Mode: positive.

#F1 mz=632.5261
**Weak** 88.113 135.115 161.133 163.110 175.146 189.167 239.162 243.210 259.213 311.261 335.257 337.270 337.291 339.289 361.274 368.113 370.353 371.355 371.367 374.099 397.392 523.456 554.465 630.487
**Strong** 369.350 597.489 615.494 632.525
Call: C39H70NO5+; most likely C39H66O5 as [M+NH4]+. No structure assigned. RT = 7.1 min.
Annotated peaks: 161.133 = C12H17+ | 243.210 = C18H27+ | 311.261 = C19H35O3+ | 335.257 = C21H35O3+ | 337.291 = C25H37+ | 339.289 = C21H39O3+ | 361.274 = C23H37O3+ | 369.350 = C27H45+ | 371.367 = C27H47+ | 523.456 = C36H59O2+ loss of C3H11NO3 | 597.489 = C39H65O4+ loss of H2O + NH3 | 632.525 = precursor

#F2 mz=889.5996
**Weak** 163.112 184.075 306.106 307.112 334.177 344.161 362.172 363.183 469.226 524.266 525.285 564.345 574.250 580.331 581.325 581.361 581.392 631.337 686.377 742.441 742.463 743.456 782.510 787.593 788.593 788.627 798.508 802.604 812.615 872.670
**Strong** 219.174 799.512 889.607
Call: Not annotated. RT = 7.2 min

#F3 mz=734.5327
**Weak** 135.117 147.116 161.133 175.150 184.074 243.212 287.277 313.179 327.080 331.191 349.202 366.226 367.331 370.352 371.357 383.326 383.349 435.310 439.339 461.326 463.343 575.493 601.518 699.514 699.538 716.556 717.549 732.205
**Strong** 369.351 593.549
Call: No confident match or formula. RT = 7.6 min

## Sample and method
Source: Rattus norvegicus
Feeding state: Fast
Genotype: high capacity runner
Treatment: caloric restriction 40%
Time: 52 weeks of diet
Method: reversed phase LC-QTOF
Material: plasma
Title: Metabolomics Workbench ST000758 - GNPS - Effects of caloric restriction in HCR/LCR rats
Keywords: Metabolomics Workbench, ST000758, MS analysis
